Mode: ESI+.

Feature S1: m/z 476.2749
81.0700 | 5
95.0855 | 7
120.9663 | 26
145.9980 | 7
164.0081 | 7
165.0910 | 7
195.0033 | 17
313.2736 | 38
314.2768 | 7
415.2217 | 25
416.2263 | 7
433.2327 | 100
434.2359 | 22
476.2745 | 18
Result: Tentative: LPE 16:0 (C21H44NO7P, [M+Na]+). Belongs to lysophosphatidylethanolamine. tR 5.2 min.
Peak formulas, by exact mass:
81.0700 = C6H9+
95.0855 = C7H11+
145.9980 = C2H6NNaO3P+
164.0081 = C2H8NNaO4P+
195.0033 = C3H9NaO6P+
313.2736 = C19H37O3+
415.2217 = C19H37NaO6P+ (loss of C2H7NO)
433.2327 = C19H39NaO7P+ (loss of C2H5N)
476.2745 = C21H44NNaO7P+ (precursor)

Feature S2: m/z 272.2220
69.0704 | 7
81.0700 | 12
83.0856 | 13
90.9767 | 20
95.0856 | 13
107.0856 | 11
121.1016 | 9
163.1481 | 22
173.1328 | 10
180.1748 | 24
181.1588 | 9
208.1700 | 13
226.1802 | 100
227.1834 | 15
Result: Ion C15H30NO3+, likely [M+H]+ of C15H29NO3; structure open. Estimated probability 0.84. tR 4.7 min.
Peak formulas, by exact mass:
69.0704 = C5H9+
81.0700 = C6H9+
83.0856 = C6H11+
95.0856 = C7H11+
107.0856 = C8H11+
121.1016 = C9H13+
163.1481 = C12H19+
173.1328 = C13H17+ (loss of C2H13NO3)
180.1748 = C12H22N+ (loss of C3H8O3)
181.1588 = C12H21O+ (loss of C3H9NO2)
208.1700 = C13H22NO+ (loss of C2H8O2)
226.1802 = C13H24NO2+ (loss of C2H6O)

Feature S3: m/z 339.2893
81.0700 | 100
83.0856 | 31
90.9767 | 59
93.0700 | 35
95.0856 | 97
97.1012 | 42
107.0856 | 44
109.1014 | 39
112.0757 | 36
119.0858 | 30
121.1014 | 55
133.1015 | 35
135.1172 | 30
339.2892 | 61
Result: Composition C21H39O3+; not identified further. May be an in-source fragment. Estimated probability 0.96. tR 5.5 min.
Peak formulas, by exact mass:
81.0700 = C6H9+
83.0856 = C6H11+
93.0700 = C7H9+
95.0856 = C7H11+
97.1012 = C7H13+
107.0856 = C8H11+
109.1014 = C8H13+
119.0858 = C9H11+
121.1014 = C9H13+
133.1015 = C10H13+
135.1172 = C10H15+
339.2892 = C21H39O3+ (precursor)

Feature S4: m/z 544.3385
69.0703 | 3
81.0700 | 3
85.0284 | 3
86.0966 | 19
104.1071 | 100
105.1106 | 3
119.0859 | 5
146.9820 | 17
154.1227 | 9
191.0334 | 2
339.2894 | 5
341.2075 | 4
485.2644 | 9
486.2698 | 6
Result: [M+Na]+ of C26H52NO7P. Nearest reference: LPC 18:1; the fit is partial. Compound class: lysophosphatidylcholine. tR 5.4 min.
Peak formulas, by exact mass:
81.0700 = C6H9+
86.0966 = C5H12N+
104.1071 = C5H14NO+
146.9820 = C2H5NaO4P+
339.2894 = C21H39O3+
485.2644 = C23H43NaO7P+ (loss of C3H9N)

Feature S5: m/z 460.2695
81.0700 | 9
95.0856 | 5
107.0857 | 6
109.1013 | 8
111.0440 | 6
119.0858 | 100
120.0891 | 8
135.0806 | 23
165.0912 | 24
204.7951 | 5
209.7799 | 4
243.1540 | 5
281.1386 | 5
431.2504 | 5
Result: Composition C26H38NO6+; not identified further. Estimated probability 0.96. tR 5.2 min.
Peak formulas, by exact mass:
81.0700 = C6H9+
95.0856 = C7H11+
107.0857 = C8H11+
109.1013 = C8H13+
111.0440 = C6H7O2+
119.0858 = C9H11+
135.0806 = C9H11O+
165.0912 = C10H13O2+
281.1386 = C15H21O5+

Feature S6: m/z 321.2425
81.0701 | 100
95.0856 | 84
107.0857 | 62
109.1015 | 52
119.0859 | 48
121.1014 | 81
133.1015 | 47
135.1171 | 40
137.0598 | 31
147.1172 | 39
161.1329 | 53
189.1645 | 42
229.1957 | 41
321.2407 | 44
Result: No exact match. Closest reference: 2,4,6-Tri-tert-butylphenol, CC(C)(C)c1cc(C(C)(C)C)c(O)c(C(C)(C)C)c1 ([M+H]+ 263.2369), shifted by +58.0055 (+C2H2O2). Ion C20H33O3+, neutral C20H32O3. The link is tentative. tR 5.4 min.
Peak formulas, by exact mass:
81.0701 = C6H9+
95.0856 = C7H11+
107.0857 = C8H11+
109.1015 = C8H13+
119.0859 = C9H11+
121.1014 = C9H13+
133.1015 = C10H13+
135.1171 = C10H15+
137.0598 = C8H9O2+
147.1172 = C11H15+
161.1329 = C12H17+
189.1645 = C14H21+
321.2407 = C20H33O3+ (precursor)

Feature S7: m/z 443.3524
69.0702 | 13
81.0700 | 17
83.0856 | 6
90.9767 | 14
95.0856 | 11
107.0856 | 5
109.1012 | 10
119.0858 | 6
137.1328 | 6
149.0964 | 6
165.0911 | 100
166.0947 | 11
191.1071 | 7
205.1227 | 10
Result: Composition C29H47O3+; not identified further. Class: Prenol lipids. Estimated probability 1.00. tR 5.5 min.
Peak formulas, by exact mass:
69.0702 = C5H9+
81.0700 = C6H9+
83.0856 = C6H11+
95.0856 = C7H11+
107.0856 = C8H11+
109.1012 = C8H13+
119.0858 = C9H11+
137.1328 = C10H17+
149.0964 = C10H13O+
165.0911 = C10H13O2+
191.1071 = C12H15O2+
205.1227 = C13H17O2+
Chance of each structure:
13'-carboxy-alpha-tocopherol, Cc1c(C)c2c(c(C)c1O)CCC(C)(CCCC(C)CCCC(C)CCCC(C)C(=O)O)O2 as [M+H-H2O]+ (0.17)
CC(C)=CCCC(C)=CCCC(C)=CCCC(C)(O)CCc1c(C)c(O)c(C)c(C)c1O as [M+H]+ (0.06)
CC(C=O)=CCCC(C)CCCC(C)CCCC1(C)CCc2c(C)c(O)c(C)c(C)c2O1 as [M+H]+ (in silico) (0.04)
other (0.73)

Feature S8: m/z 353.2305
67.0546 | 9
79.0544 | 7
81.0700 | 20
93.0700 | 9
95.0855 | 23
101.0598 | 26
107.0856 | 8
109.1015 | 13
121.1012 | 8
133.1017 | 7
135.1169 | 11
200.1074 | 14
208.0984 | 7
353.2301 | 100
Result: Ion C18H34NaO5+, likely [M+Na]+ of C18H34O5; structure open. Another ion of the same compound would help confirm this. Estimated probability 0.91. tR 4.8 min.
Peak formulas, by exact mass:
67.0546 = C5H7+
79.0544 = C6H7+
81.0700 = C6H9+
93.0700 = C7H9+
95.0855 = C7H11+
101.0598 = C5H9O2+
107.0856 = C8H11+
109.1015 = C8H13+
121.1012 = C9H13+
133.1017 = C10H13+
135.1169 = C10H15+
353.2301 = C18H34NaO5+ (precursor)

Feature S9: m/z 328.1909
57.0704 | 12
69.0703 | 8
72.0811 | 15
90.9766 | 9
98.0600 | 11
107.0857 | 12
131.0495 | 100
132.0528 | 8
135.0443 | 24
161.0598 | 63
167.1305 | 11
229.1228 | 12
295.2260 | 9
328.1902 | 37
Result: Composition C20H26NO3+; not identified further. Class: Benzodioxoles. Estimated probability 1.00. tR 5.2 min.
Peak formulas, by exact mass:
57.0704 = C4H9+
69.0703 = C5H9+
72.0811 = C4H10N+
98.0600 = C5H8NO+
107.0857 = C8H11+
131.0495 = C9H7O+
135.0443 = C8H7O2+
161.0598 = C10H9O2+
229.1228 = C15H17O2+ (loss of C5H9NO)
328.1902 = C20H26NO3+ (precursor)

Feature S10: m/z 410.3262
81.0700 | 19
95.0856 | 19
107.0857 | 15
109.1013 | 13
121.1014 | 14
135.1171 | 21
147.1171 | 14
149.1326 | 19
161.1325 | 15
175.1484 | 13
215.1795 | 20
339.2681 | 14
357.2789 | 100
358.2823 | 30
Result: Composition C24H44NO4+; not identified further. Class: Steroids and steroid derivatives. Estimated probability 1.00. tR 4.9 min.
Peak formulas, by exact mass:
81.0700 = C6H9+
95.0856 = C7H11+
107.0857 = C8H11+
109.1013 = C8H13+
121.1014 = C9H13+
135.1171 = C10H15+
147.1171 = C11H15+
149.1326 = C11H17+
161.1325 = C12H17+
175.1484 = C13H19+
215.1795 = C16H23+
339.2681 = C24H35O+ (loss of H9NO3)
357.2789 = C24H37O2+ (loss of 2 H2O + NH3)

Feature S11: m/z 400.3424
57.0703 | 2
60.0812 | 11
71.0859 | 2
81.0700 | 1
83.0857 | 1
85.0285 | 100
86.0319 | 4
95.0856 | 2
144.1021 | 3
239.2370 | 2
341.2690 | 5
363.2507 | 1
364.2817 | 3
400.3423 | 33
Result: Composition C23H46NO4+; not identified further. Class: Fatty Acyls. Estimated probability 1.00. tR 5.3 min.
Peak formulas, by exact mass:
60.0812 = C3H10N+
85.0285 = C4H5O2+
341.2690 = C20H37O4+ (loss of C3H9N)
400.3423 = C23H46NO4+ (precursor)

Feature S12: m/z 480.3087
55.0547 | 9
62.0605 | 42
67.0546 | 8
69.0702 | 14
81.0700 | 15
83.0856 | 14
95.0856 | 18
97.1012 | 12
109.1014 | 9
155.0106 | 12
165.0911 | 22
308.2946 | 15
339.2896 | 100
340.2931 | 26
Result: Level 3: LPE 18:1 | C23H46NO7P | [M+H]+. tR 5.4 min.
Peak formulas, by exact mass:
55.0547 = C4H7+
62.0605 = C2H8NO+
67.0546 = C5H7+
69.0702 = C5H9+
81.0700 = C6H9+
83.0856 = C6H11+
95.0856 = C7H11+
97.1012 = C7H13+
109.1014 = C8H13+
155.0106 = C3H8O5P+
165.0911 = C10H13O2+
308.2946 = C20H38NO+
339.2896 = C21H39O3+

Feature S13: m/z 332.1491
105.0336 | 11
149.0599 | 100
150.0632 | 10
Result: [M+NH4]+ of C18H18O5: Diethylene glycol dibenzoate, O=C(OCCOCCOC(=O)c1ccccc1)c1ccccc1. Class: Benzene and substituted derivatives. Estimated probability 0.97. tR 5.0 min.
Peak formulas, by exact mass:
105.0336 = C7H5O+ benzoyl
149.0599 = C9H9O2+ (piece *CCOC(=O)c1ccccc1)
Chance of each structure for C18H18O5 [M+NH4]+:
Diethylene glycol dibenzoate, O=C(OCCOCCOC(=O)c1ccccc1)c1ccccc1 (0.97)
other (0.03)

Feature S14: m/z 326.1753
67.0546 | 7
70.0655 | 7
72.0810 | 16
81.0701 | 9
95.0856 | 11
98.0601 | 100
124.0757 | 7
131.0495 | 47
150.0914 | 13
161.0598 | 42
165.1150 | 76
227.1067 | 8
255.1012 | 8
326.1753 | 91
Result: Composition C20H24NO3+; not identified further. Class: Benzodioxoles. Estimated probability 1.00. tR 5.1 min.
Peak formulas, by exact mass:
67.0546 = C5H7+
70.0655 = C4H8N+
72.0810 = C4H10N+
81.0701 = C6H9+
95.0856 = C7H11+
98.0601 = C5H8NO+
124.0757 = C7H10NO+
131.0495 = C9H7O+
150.0914 = C9H12NO+
161.0598 = C10H9O2+
165.1150 = C10H15NO+•
227.1067 = C15H15O2+ (loss of C5H9NO)
255.1012 = C16H15O3+ (loss of C4H9N)
326.1753 = C20H24NO3+ (precursor)

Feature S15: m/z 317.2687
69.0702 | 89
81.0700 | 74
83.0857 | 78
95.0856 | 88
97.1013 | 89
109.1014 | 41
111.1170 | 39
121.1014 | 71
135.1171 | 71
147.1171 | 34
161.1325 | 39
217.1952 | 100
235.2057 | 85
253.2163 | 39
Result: Ion C18H37O4+, likely [M+H]+ of C18H36O4; structure open. Class: Fatty Acyls. Estimated probability 0.99. tR 4.9 min.
Peak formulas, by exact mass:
69.0702 = C5H9+
81.0700 = C6H9+
83.0857 = C6H11+
95.0856 = C7H11+
97.1013 = C7H13+
109.1014 = C8H13+
111.1170 = C8H15+
121.1014 = C9H13+
135.1171 = C10H15+
147.1171 = C11H15+
161.1325 = C12H17+
217.1952 = C16H25+
235.2057 = C16H27O+ (loss of C2H10O3)
253.2163 = C16H29O2+ (loss of C2H8O2)

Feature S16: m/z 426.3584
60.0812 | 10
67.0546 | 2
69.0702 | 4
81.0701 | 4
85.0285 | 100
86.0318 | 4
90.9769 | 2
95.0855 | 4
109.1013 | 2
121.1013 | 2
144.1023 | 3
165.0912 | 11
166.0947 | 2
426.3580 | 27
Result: Composition C25H48NO4+; not identified further. Class: Fatty Acyls. Estimated probability 1.00. tR 5.4 min.
Peak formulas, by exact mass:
60.0812 = C3H10N+
81.0701 = C6H9+
85.0285 = C4H5O2+
165.0912 = C10H13O2+
426.3580 = C25H48NO4+ (precursor)

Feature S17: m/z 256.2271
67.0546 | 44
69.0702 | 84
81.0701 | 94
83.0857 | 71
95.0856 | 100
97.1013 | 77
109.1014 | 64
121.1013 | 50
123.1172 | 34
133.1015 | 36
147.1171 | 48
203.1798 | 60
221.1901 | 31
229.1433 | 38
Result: Composition C15H30NO2+; not identified further. Estimated probability 1.00. tR 4.8 min.
Peak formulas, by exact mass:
67.0546 = C5H7+
69.0702 = C5H9+
81.0701 = C6H9+
83.0857 = C6H11+
95.0856 = C7H11+
97.1013 = C7H13+
109.1014 = C8H13+
121.1013 = C9H13+
123.1172 = C9H15+
133.1015 = C10H13+
203.1798 = C15H23+ (loss of 2 H2O + NH3)
221.1901 = C15H25O+ (loss of H2O + NH3)

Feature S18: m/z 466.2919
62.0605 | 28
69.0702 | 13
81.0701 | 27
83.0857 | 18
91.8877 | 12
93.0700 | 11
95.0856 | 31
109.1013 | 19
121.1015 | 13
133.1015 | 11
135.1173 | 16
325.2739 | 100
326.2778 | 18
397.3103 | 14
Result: [M+H]+ of LPE 17:1, C22H44NO7P (rule-based lipid annotation). tR 5.2 min.
Peak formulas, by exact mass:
62.0605 = C2H8NO+
69.0702 = C5H9+
81.0701 = C6H9+
83.0857 = C6H11+
93.0700 = C7H9+
95.0856 = C7H11+
109.1013 = C8H13+
121.1015 = C9H13+
133.1015 = C10H13+
135.1173 = C10H15+
325.2739 = C20H37O3+

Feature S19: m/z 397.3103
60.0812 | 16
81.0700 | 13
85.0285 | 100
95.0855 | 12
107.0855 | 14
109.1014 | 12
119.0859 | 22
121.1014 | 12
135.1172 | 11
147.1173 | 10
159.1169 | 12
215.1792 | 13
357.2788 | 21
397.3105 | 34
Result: Composition C27H41O2+; not identified further. Class: Steroids and steroid derivatives. Estimated probability 0.98. tR 5.0 min.
Peak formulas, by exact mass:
81.0700 = C6H9+
85.0285 = C4H5O2+
95.0855 = C7H11+
107.0855 = C8H11+
109.1014 = C8H13+
119.0859 = C9H11+
121.1014 = C9H13+
135.1172 = C10H15+
147.1173 = C11H15+
159.1169 = C12H15+
215.1792 = C16H23+
357.2788 = C24H37O2+ (loss of C3H4)
397.3105 = C27H41O2+ (precursor)

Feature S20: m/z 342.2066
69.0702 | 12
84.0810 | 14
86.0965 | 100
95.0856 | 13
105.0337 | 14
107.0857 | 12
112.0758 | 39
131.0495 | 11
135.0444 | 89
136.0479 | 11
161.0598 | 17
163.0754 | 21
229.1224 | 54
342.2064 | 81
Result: Formula C21H27NO3, ion [M+H]+. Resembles Pipernonaline (O=C(C=CCCCCC=Cc1ccc2c(c1)OCO2)N1CCCCC1) but not peak for peak; possibly an isomer. Compound class: Organoheterocyclic compounds > Benzodioxoles. tR 5.5 min.
Peak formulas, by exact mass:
69.0702 = C5H9+
84.0810 = C5H10N+
86.0965 = C5H12N+
107.0857 = C8H11+
112.0758 = C6H10NO+
131.0495 = C9H7O+
135.0444 = C8H7O2+
161.0598 = C10H9O2+
229.1224 = C15H17O2+
342.2064 = C21H28NO3+ (precursor)

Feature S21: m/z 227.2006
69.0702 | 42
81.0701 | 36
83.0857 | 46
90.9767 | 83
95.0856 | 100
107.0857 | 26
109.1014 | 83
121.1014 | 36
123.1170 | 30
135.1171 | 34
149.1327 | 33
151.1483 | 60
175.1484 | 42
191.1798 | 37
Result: Ion C14H27O2+, likely [M+H]+ of C14H26O2; structure open. Estimated probability 0.93. tR 4.8 min.
Peak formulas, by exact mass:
69.0702 = C5H9+
81.0701 = C6H9+
83.0857 = C6H11+
95.0856 = C7H11+
107.0857 = C8H11+
109.1014 = C8H13+
121.1014 = C9H13+
123.1170 = C9H15+
149.1327 = C11H17+ (loss of C3H10O2)
151.1483 = C11H19+ (loss of C3H8O2)
175.1484 = C13H19+ (loss of CH8O2)
191.1798 = C14H23+ (loss of 2 H2O)

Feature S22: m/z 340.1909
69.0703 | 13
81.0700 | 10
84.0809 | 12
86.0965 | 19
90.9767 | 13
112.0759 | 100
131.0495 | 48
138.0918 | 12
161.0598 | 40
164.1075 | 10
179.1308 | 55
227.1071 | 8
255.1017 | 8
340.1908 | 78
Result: Composition C21H26NO3+; not identified further. Class: Benzodioxoles. Estimated probability 0.99. tR 5.4 min.
Peak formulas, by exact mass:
69.0703 = C5H9+
81.0700 = C6H9+
84.0809 = C5H10N+
86.0965 = C5H12N+
112.0759 = C6H10NO+
131.0495 = C9H7O+
138.0918 = C8H12NO+
161.0598 = C10H9O2+
164.1075 = C10H14NO+
179.1308 = C11H17NO+•
227.1071 = C15H15O2+
255.1017 = C16H15O3+ (loss of C5H11N)
340.1908 = C21H26NO3+ (precursor)

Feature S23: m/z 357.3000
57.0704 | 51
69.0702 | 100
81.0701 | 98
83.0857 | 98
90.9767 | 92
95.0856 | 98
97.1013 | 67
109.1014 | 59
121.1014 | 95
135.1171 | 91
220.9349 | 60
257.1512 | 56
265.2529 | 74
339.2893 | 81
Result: Lipid MG 18:1 (C21H40O4, [M+H]+); chains and positions are not fixed. Estimated probability 0.94. tR 5.4 min.
Peak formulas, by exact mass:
57.0704 = C4H9+
69.0702 = C5H9+
81.0701 = C6H9+
83.0857 = C6H11+
95.0856 = C7H11+
97.1013 = C7H13+
109.1014 = C8H13+
121.1014 = C9H13+
135.1171 = C10H15+
265.2529 = C18H33O+ (loss of C3H8O3)
339.2893 = C21H39O3+ (loss of H2O)

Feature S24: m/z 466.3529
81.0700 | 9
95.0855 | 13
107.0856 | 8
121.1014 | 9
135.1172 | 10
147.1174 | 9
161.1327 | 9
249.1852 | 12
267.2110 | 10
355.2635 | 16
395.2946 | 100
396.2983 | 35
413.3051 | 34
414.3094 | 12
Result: Ion C27H48NO5+, likely [M+NH4]+ of C27H44O5; structure open. Class: Steroids and steroid derivatives. Estimated probability 0.91. tR 4.9 min.
Peak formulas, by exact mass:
81.0700 = C6H9+
95.0855 = C7H11+
107.0856 = C8H11+
121.1014 = C9H13+
135.1172 = C10H15+
147.1174 = C11H15+
161.1327 = C12H17+
249.1852 = C16H25O2+
355.2635 = C24H35O2+
395.2946 = C27H39O2+ (loss of H9NO3)
413.3051 = C27H41O3+ (loss of 2 H2O + NH3)
Chance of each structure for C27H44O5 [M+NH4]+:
CC(=CCCC(C)C1CCC2C3C(O)CC4CC(O)CCC4(C)C3CC(O)C12C)C(=O)O (0.31)
C=CCC1C(O)C2C(CC(O)C3(C)C(C(C)CCC(=O)O)CCC23)C2(C)CCC(O)CC12 (0.07)
other (0.62)

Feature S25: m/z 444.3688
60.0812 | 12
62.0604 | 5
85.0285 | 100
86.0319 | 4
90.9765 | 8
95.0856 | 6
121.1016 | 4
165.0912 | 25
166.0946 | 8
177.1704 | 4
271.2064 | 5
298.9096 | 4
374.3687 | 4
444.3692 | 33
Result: Fragments are those of a acylcarnitine. Mass fits CAR 18:0;O, C25H49NO5, as [M+H]+. tR 5.3 min.
Peak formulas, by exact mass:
60.0812 = C3H10N+
62.0604 = C2H8NO+
85.0285 = C4H5O2+
95.0856 = C7H11+
121.1016 = C9H13+
165.0912 = C10H13O2+
444.3692 = C25H50NO5+ (precursor)

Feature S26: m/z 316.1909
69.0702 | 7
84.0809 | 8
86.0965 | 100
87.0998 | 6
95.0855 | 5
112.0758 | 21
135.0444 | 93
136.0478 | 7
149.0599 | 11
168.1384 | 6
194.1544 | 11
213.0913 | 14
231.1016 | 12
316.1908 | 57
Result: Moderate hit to piperettine, O=C(CCCCC=Cc1ccc2c(c1)OCO2)N1CCCCC1; C19H25NO3 as [M+H]+. The formula is firmer than the structure. Compound class: Organoheterocyclic compounds > Benzodioxoles. tR 5.1 min.
Peak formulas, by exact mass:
84.0809 = C5H10N+
86.0965 = C5H12N+
112.0758 = C6H10NO+
135.0444 = C8H7O2+
194.1544 = C12H20NO+
213.0913 = C14H13O2+
231.1016 = C14H15O3+ (loss of C5H11N)
316.1908 = C19H26NO3+ (precursor)

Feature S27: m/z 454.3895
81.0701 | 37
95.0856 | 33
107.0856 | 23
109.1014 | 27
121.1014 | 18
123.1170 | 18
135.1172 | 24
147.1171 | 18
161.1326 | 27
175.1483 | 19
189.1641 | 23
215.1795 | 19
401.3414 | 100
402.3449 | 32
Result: Composition C27H52NO4+; not identified further. Class: Steroids and steroid derivatives. Estimated probability 1.00. tR 4.9 min.
Peak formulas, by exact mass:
81.0701 = C6H9+
95.0856 = C7H11+
107.0856 = C8H11+
109.1014 = C8H13+
121.1014 = C9H13+
123.1170 = C9H15+
135.1172 = C10H15+
147.1171 = C11H15+
161.1326 = C12H17+
175.1483 = C13H19+
189.1641 = C14H21+
215.1795 = C16H23+
401.3414 = C27H45O2+ (loss of 2 H2O + NH3)

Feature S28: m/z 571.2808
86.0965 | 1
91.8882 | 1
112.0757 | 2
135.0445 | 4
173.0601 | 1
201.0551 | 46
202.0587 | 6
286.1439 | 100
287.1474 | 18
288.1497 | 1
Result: Composition C34H39N2O6+; not identified further. Class: Benzodioxoles. Estimated probability 1.00. tR 4.7 min.
Peak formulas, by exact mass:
135.0445 = C8H7O2+
201.0551 = C12H9O3+
286.1439 = C17H20NO3+

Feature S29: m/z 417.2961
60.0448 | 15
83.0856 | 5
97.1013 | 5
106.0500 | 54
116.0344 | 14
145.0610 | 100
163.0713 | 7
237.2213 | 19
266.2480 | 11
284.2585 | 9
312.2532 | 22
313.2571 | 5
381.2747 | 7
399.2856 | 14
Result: Ion C21H41N2O6+, likely [M+H]+ of C21H40N2O6; structure open. Class: Carboxylic acids and derivatives. Estimated probability 1.00. tR 5.2 min.
Peak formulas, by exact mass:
60.0448 = C2H6NO+
83.0856 = C6H11+
97.1013 = C7H13+
106.0500 = C3H8NO3+
116.0344 = C4H6NO3+
145.0610 = C5H9N2O3+
163.0713 = C5H11N2O4+
237.2213 = C16H29O+
266.2480 = C17H32NO+
284.2585 = C17H34NO2+
312.2532 = C18H34NO3+
381.2747 = C21H37N2O4+ (loss of 2 H2O)
399.2856 = C21H39N2O5+ (loss of H2O)
Chance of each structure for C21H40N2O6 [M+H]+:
CCCCCCCCCCCCCC(O)CC(=O)NCC(=O)NC(CO)C(=O)O (in silico) (0.15)
CC(C)CCCCCCCCCCC(O)CC(=O)NCC(=O)NC(CO)C(=O)O (in silico) (0.06)
other (0.79)

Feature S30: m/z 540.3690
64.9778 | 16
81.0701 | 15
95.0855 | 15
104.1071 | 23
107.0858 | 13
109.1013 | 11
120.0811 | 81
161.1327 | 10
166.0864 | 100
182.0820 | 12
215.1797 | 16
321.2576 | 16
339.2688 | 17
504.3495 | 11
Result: Level 3: C33H49NO5 | [M+H]+ | Phenylalanine conjugated chenodeoxycholic acid or isomer | C1CC2C3C(O)CC4CC(O)CCC4(C)C3CCC2(C)C1C(C)CCC(=O)NC(Cc1ccccc1)C(=O)O The spectrum does not separate it from Phe-HDCA (CC(CCC(=O)NC(Cc1ccccc1)C(=O)O)C1CCC2C3CC(O)C4CC(O)CCC4(C)C3CCC12C). Class: Lipids and lipid-like molecules > Steroids and steroid derivatives. tR 5.2 min.
Peak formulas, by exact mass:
81.0701 = C6H9+
95.0855 = C7H11+
104.1071 = C5H14NO+
107.0858 = C8H11+
109.1013 = C8H13+
120.0811 = C8H10N+
161.1327 = C12H17+
166.0864 = C9H12NO2+
182.0820 = C9H12NO3+
215.1797 = C16H23+
321.2576 = C24H33+
339.2688 = C24H35O+
504.3495 = C33H46NO3+ (loss of 2 H2O)

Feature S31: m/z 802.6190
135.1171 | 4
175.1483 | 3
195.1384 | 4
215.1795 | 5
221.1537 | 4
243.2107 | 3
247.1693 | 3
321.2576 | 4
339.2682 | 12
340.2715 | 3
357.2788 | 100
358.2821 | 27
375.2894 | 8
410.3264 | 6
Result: Composition C48H84NO8+; not identified further. Another ion of the same compound would help confirm this. Estimated probability 0.98. tR 4.9 min.
Peak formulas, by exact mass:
215.1795 = C16H23+
339.2682 = C24H35O+
357.2788 = C24H37O2+
375.2894 = C24H39O3+
410.3264 = C24H44NO4+

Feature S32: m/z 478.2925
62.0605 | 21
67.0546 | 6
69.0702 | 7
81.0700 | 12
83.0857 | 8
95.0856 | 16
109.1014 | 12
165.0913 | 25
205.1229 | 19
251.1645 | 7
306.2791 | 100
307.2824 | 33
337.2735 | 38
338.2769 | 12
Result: Level 3: LPE 18:2 | C23H44NO7P | [M+H]+. Double-bond position and branching are not determined. tR 5.1 min.
Peak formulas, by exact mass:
62.0605 = C2H8NO+
67.0546 = C5H7+
69.0702 = C5H9+
81.0700 = C6H9+
83.0857 = C6H11+
95.0856 = C7H11+
109.1014 = C8H13+
165.0913 = C10H13O2+
205.1229 = C13H17O2+
251.1645 = C15H23O3+
306.2791 = C20H36NO+
337.2735 = C21H37O3+

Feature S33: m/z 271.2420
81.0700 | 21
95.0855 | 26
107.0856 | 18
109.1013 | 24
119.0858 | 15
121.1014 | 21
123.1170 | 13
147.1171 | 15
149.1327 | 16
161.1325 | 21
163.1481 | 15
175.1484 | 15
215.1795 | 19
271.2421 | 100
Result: Composition C20H31+; not identified further. Estimated probability 1.00. tR 5.5 min.
Peak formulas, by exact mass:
81.0700 = C6H9+
95.0855 = C7H11+
107.0856 = C8H11+
109.1013 = C8H13+
119.0858 = C9H11+
121.1014 = C9H13+
123.1170 = C9H15+
147.1171 = C11H15+
149.1327 = C11H17+
161.1325 = C12H17+
163.1481 = C12H19+
175.1484 = C13H19+ (loss of C7H12)
215.1795 = C16H23+ (loss of C4H8)
271.2421 = C20H31+ (precursor)
